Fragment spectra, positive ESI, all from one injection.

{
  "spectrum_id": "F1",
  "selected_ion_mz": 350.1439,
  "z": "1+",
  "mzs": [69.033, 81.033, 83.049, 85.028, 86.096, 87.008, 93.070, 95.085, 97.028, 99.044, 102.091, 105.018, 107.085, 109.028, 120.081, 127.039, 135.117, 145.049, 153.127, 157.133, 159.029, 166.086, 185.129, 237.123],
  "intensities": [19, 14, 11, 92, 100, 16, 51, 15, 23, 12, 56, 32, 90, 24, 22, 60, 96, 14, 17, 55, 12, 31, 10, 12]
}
The ion is C14H24NO9+. Confidence 0.97. Retention 294 s.
Fragment ions: m/z 69.033 C4H5O+; m/z 81.033 C5H5O+; m/z 83.049 C5H7O+; m/z 85.028 C4H5O2+; m/z 87.008 C3H3O3+; m/z 93.070 C7H9+; m/z 95.085 C7H11+; m/z 97.028 C5H5O2+; m/z 99.044 C5H7O2+; m/z 105.018 C3H5O4+; m/z 107.085 C8H11+; m/z 109.028 C6H5O2+; m/z 127.039 C6H7O3+; m/z 135.117 C10H15+; m/z 145.049 C6H9O4+; m/z 153.127 C10H17O+; m/z 159.029 C6H7O5+; m/z 166.086 C9H12NO2+

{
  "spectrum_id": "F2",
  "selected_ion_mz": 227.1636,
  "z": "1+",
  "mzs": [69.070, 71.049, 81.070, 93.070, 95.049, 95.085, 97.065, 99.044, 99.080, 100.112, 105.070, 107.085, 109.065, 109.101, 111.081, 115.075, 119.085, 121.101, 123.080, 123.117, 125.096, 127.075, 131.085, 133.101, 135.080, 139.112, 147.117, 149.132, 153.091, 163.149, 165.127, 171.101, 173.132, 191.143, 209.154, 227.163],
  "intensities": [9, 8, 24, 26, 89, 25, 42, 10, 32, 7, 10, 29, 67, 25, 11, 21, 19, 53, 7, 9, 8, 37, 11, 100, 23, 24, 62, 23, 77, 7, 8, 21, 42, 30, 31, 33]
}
Likely formula C13H22O3 ([M+H]+, ion C13H23O3+). Confidence 0.92. Retention 247 s.
Fragment ions: m/z 69.070 C5H9+; m/z 71.049 C4H7O+; m/z 81.070 C6H9+; m/z 93.070 C7H9+; m/z 95.049 C6H7O+; m/z 95.085 C7H11+; m/z 97.065 C6H9O+; m/z 99.044 C5H7O2+; m/z 99.080 C6H11O+; m/z 105.070 C8H9+; m/z 107.085 C8H11+; m/z 109.065 C7H9O+; m/z 109.101 C8H13+; m/z 111.081 C7H11O+; m/z 115.075 C6H11O2+; m/z 119.085 C9H11+; m/z 121.101 C9H13+; m/z 123.080 C8H11O+; m/z 123.117 C9H15+; m/z 125.096 C8H13O+; m/z 127.075 C7H11O2+; m/z 131.085 C10H11+ (C3H12O3 lost); m/z 133.101 C10H13+ (C3H10O3 lost); m/z 139.112 C9H15O+ (C4H8O2 lost); m/z 147.117 C11H15+ (C2H8O3 lost); m/z 149.132 C11H17+ (C2H6O3 lost); m/z 153.091 C9H13O2+ (C4H10O lost); m/z 163.149 C12H19+ (CH2O2 + H2O lost); m/z 165.127 C11H17O+ (C2H6O2 lost); m/z 171.101 C9H15O3+ (C4H8 lost); m/z 173.132 C13H17+ (3 H2O lost); m/z 191.143 C13H19O+ (2 H2O lost); m/z 209.154 C13H21O2+ (H2O lost); m/z 227.163 C13H23O3+ precursor

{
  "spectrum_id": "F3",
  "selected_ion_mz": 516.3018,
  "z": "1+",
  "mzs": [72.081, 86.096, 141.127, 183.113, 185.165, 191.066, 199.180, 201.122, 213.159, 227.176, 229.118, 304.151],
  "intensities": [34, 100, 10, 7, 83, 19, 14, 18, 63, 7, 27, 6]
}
Likely formula C23H41N5O8 ([M+H]+, ion C23H42N5O8+). Likely class: Polypeptides. Confidence 1.00. Retention 255 s.
Fragment ions: m/z 72.081 C4H10N+; m/z 86.096 C5H12N+; m/z 141.127 C9H17O+; m/z 183.113 C9H15N2O2+; m/z 185.165 C10H21N2O+; m/z 191.066 C6H11N2O5+; m/z 199.180 C11H23N2O+; m/z 201.122 C9H17N2O3+; m/z 213.159 C11H21N2O2+; m/z 227.176 C12H23N2O2+; m/z 229.118 C10H17N2O4+; m/z 304.151 C12H22N3O6+

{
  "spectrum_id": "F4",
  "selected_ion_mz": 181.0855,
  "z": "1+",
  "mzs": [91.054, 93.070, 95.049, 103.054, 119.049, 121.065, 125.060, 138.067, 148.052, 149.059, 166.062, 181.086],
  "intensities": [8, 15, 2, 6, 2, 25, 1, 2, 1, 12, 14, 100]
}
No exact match. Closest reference: 2,5-Dimethylresorcinol, Cc1cc(O)c(C)c(O)c1 ([M+H]+ 139.0754), shifted by +42.0106 (+C2H2O). (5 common, 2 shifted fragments) Likely C10H12O3, observed as [M+H]+. The formula is firmer than the structure. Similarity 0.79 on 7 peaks. Retention 200 s.
Fragment ions: m/z 91.054 C7H7+ (C3H6O3 lost); m/z 93.070 C7H9+ (C3H4O3 lost); m/z 95.049 C6H7O+ (C4H6O2 lost); m/z 119.049 C8H7O+ (C2H6O2 lost); m/z 121.065 C8H9O+ (C2H4O2 lost); m/z 166.062 C9H10O3+•; m/z 181.086 C10H13O3+ precursor

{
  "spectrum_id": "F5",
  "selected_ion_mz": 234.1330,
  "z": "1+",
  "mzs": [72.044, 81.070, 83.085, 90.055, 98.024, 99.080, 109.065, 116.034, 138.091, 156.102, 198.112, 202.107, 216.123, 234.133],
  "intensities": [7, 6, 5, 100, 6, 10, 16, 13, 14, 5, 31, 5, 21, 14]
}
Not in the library, but it fragments like pantothenic acid (CC(C)(CO)C(O)C(=O)NCCC(=O)O) offset by +14.0157 = +CH2. (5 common, 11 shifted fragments) That gives C10H19NO5 ([M+H]+). Treat the relationship as a lead only. Retention 207 s.
Fragment ions: m/z 72.044 C3H6NO+; m/z 81.070 C6H9+; m/z 83.085 C6H11+; m/z 90.055 C3H8NO2+; m/z 98.024 C4H4NO2+; m/z 99.080 C6H11O+; m/z 109.065 C7H9O+; m/z 116.034 C4H6NO3+; m/z 138.091 C8H12NO+ (C2H8O4 lost); m/z 156.102 C8H14NO2+ (C2H6O3 lost); m/z 198.112 C10H16NO3+ (2 H2O lost); m/z 202.107 C9H16NO4+ (CH4O lost); m/z 216.123 C10H18NO4+ (H2O lost); m/z 234.133 C10H20NO5+ precursor

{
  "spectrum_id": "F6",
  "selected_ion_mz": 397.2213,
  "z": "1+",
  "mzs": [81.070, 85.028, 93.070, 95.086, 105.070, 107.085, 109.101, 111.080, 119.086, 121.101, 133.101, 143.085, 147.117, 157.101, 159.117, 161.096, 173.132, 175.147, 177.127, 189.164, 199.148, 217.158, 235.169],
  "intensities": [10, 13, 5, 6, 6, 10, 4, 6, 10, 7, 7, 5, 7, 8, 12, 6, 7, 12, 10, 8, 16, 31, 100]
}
Likely formula C21H32O7 ([M+H]+, ion C21H33O7+). Confidence 0.98. Retention 350 s.
Fragment ions: m/z 81.070 C6H9+; m/z 85.028 C4H5O2+; m/z 93.070 C7H9+; m/z 95.086 C7H11+; m/z 105.070 C8H9+; m/z 107.085 C8H11+; m/z 109.101 C8H13+; m/z 111.080 C7H11O+; m/z 119.086 C9H11+; m/z 121.101 C9H13+; m/z 133.101 C10H13+; m/z 143.085 C11H11+; m/z 147.117 C11H15+; m/z 157.101 C12H13+; m/z 159.117 C12H15+; m/z 161.096 C11H13O+; m/z 173.132 C13H17+; m/z 175.147 C13H19+; m/z 177.127 C12H17O+; m/z 189.164 C14H21+; m/z 199.148 C15H19+; m/z 217.158 C15H21O+; m/z 235.169 C15H23O2+

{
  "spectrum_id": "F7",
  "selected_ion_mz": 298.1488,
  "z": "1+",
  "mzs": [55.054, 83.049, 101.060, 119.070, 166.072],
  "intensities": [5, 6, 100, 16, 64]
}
Likely formula C11H20O8 ([M+NH4]+, ion C11H24NO8+). Confidence 0.94. Retention 117 s.
Fragment ions: m/z 55.054 C4H7+; m/z 83.049 C5H7O+; m/z 101.060 C5H9O2+; m/z 119.070 C5H11O3+

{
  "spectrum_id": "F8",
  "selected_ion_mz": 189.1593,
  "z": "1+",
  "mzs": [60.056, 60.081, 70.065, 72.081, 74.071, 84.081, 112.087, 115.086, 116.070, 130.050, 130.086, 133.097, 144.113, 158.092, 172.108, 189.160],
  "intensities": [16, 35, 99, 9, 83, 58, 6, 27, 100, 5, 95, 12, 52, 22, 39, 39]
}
The ion is C9H21N2O2+. Likely class: Carboxylic acids and derivatives. Confidence 1.00. Retention 53 s.
Fragment ions: m/z 60.081 C3H10N+; m/z 70.065 C4H8N+; m/z 72.081 C4H10N+; m/z 84.081 C5H10N+; m/z 115.086 C5H11N2O+ (C4H10O lost); m/z 116.070 C5H10NO2+ (C4H11N lost); m/z 130.086 C6H12NO2+ (C3H9N lost); m/z 133.097 C5H13N2O2+ (C4H8 lost); m/z 189.160 C9H21N2O2+ precursor

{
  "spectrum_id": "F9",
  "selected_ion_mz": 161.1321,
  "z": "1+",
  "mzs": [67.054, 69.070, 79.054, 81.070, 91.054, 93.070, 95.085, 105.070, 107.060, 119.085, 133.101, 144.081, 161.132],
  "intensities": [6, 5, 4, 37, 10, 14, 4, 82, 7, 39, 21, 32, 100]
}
The ion is C12H17+. Possibly formed in the source. Confidence 0.99. Retention 340 s.
Fragment ions: m/z 67.054 C5H7+ (C7H10 lost); m/z 69.070 C5H9+ (C7H8 lost); m/z 79.054 C6H7+ (C6H10 lost); m/z 81.070 C6H9+ (C6H8 lost); m/z 91.054 C7H7+ (C5H10 lost); m/z 93.070 C7H9+ (C5H8 lost); m/z 95.085 C7H11+ (C5H6 lost); m/z 105.070 C8H9+ (C4H8 lost); m/z 119.085 C9H11+ (C3H6 lost); m/z 133.101 C10H13+ (C2H4 lost); m/z 161.132 C12H17+ precursor

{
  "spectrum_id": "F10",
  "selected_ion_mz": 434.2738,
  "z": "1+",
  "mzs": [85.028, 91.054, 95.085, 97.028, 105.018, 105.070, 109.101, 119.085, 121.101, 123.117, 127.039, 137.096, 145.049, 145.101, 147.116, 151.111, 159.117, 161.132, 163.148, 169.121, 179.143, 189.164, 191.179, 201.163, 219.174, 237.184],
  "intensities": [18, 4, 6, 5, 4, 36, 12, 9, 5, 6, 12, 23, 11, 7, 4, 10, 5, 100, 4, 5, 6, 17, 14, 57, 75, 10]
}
Likely formula C21H36O8 ([M+NH4]+, ion C21H40NO8+). Likely class: Prenol lipids. Confidence 0.99. Retention 315 s.
Fragment ions: m/z 85.028 C4H5O2+; m/z 91.054 C7H7+; m/z 95.085 C7H11+; m/z 97.028 C5H5O2+; m/z 105.018 C3H5O4+; m/z 105.070 C8H9+; m/z 109.101 C8H13+; m/z 119.085 C9H11+; m/z 121.101 C9H13+; m/z 123.117 C9H15+; m/z 127.039 C6H7O3+; m/z 137.096 C9H13O+; m/z 145.049 C6H9O4+; m/z 145.101 C11H13+; m/z 147.116 C11H15+; m/z 151.111 C10H15O+; m/z 159.117 C12H15+; m/z 161.132 C12H17+; m/z 163.148 C12H19+; m/z 169.121 C10H17O2+; m/z 179.143 C12H19O+; m/z 189.164 C14H21+; m/z 191.179 C14H23+; m/z 201.163 C15H21+; m/z 219.174 C15H23O+; m/z 237.184 C15H25O2+

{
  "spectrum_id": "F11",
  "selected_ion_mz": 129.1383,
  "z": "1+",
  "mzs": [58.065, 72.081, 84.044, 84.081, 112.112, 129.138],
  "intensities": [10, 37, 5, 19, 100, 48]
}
The ion is C7H17N2+. Likely class: Organonitrogen compounds. Confidence 1.00. Retention 44 s.
Fragment ions: m/z 58.065 C3H8N+ (C4H9N lost); m/z 72.081 C4H10N+ (C3H7N lost); m/z 84.081 C5H10N+ (C2H7N lost); m/z 112.112 C7H14N+ (NH3 lost); m/z 129.138 C7H17N2+ precursor

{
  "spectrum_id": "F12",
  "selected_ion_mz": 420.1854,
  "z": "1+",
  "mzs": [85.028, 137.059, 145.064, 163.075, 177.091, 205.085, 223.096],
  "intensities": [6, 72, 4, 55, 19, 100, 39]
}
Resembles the [M+NH4]+ spectrum of Benzenepentanoic acid, beta-(hexopyranosyloxy)- (O=C(O)CC(CCc1ccccc1)OC1OC(CO)C(O)C(O)C1O, m/z 374.1809); the precursor differs by +CH2O2. 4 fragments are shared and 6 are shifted. Ion C18H30NO10+, neutral C18H26O10. The formula is firmer than the structure. Retention 238 s.
Fragment ions: m/z 85.028 C4H5O2+; m/z 137.059 C8H9O2+; m/z 163.075 C10H11O2+; m/z 177.091 C11H13O2+; m/z 205.085 C12H13O3+; m/z 223.096 C12H15O4+

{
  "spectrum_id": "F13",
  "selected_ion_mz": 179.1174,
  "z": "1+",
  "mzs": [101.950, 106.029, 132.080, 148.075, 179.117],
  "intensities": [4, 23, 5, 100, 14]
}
The ion is C10H15N2O+. Likely class: Organooxygen compounds. Confidence 1.00. Retention 76 s.
Fragment ions: m/z 106.029 C6H4NO+ (C4H11N lost); m/z 132.080 C9H10N+ (CH5NO lost); m/z 148.075 C9H10NO+ (CH5N lost); m/z 179.117 C10H15N2O+ precursor

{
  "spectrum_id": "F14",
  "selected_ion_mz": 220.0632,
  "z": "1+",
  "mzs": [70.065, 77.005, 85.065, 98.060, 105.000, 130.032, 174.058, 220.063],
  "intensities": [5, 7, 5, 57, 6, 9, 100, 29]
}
Likely formula C8H13NO4S ([M+H]+, ion C8H14NO4S+). Confidence 1.00. Retention 130 s.
Fragment ions: m/z 70.065 C4H8N+; m/z 77.005 C2H5OS+; m/z 85.065 C5H9O+; m/z 98.060 C5H8NO+; m/z 105.000 C3H5O2S+; m/z 130.032 C5H8NOS+ (C3H6O3 lost); m/z 174.058 C7H12NO2S+ (CH2O2 lost); m/z 220.063 C8H14NO4S+ precursor

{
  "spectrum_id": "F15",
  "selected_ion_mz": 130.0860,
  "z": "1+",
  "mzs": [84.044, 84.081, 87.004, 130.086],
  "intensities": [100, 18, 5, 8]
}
The ion is C6H12NO2+. Confidence 1.00. Retention 72 s.
Fragment ions: m/z 84.044 C4H6NO+ (C2H6O lost); m/z 84.081 C5H10N+ (CH2O2 lost); m/z 130.086 C6H12NO2+ precursor

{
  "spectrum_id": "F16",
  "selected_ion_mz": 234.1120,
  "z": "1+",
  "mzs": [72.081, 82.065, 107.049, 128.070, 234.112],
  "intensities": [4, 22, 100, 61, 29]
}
The ion is C13H16NO3+. Confidence 1.00. Retention 161 s.
Fragment ions: m/z 72.081 C4H10N+; m/z 82.065 C5H8N+; m/z 107.049 C7H7O+; m/z 128.070 C6H10NO2+; m/z 234.112 C13H16NO3+ precursor

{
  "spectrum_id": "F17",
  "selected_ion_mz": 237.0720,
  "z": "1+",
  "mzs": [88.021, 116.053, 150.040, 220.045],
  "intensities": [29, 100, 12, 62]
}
Likely formula C8H16N2O2S2 ([M+H]+, ion C8H17N2O2S2+). Confidence 0.94. Retention 236 s.
Fragment ions: m/z 88.021 C3H6NS+; m/z 116.053 C5H10NS+; m/z 150.040 C5H12NS2+ (C3H5NO2 lost); m/z 220.045 C8H14NO2S2+ (NH3 lost)

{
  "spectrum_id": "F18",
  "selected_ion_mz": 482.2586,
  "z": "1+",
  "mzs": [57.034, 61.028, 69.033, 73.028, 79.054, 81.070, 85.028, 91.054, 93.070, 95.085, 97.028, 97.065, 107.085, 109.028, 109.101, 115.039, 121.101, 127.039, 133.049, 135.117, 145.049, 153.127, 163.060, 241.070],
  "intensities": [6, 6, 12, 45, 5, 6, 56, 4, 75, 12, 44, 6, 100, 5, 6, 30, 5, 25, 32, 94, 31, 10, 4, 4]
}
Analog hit: [(1S,5R)-6,6-Dimethylbicyclo[3.1.1]hept-2-en-2-yl]methyl 6-O-alpha-L-arabinopyranosyl-beta-D-glucopyranoside | CC1(C)C2CC=C(COC3OC(COC4OCC(O)C(O)C4O)C(O)C(O)C3O)C1C2 | [M+NH4]+ | delta +18.0106 | +H2O. 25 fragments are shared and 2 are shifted. That gives C21H40NO11+. The link is tentative. Retention 268 s.
Fragment ions: m/z 57.034 C3H5O+; m/z 61.028 C2H5O2+; m/z 69.033 C4H5O+; m/z 73.028 C3H5O2+; m/z 79.054 C6H7+; m/z 85.028 C4H5O2+; m/z 91.054 C7H7+; m/z 93.070 C7H9+; m/z 97.028 C5H5O2+; m/z 97.065 C6H9O+; m/z 107.085 C8H11+; m/z 109.028 C6H5O2+; m/z 115.039 C5H7O3+; m/z 127.039 C6H7O3+; m/z 133.049 C5H9O4+; m/z 135.117 C10H15+; m/z 145.049 C6H9O4+; m/z 153.127 C10H17O+; m/z 163.060 C6H11O5+; m/z 241.070 C11H13O6+

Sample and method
Organism: Nicotiana benthamiana
MS platform: Q Exactive
Preparation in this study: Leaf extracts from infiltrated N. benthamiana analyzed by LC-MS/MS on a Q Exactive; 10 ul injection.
Treatment: no labeled substrate
Material: leaf
Genotype: expressing PmSPS1
Data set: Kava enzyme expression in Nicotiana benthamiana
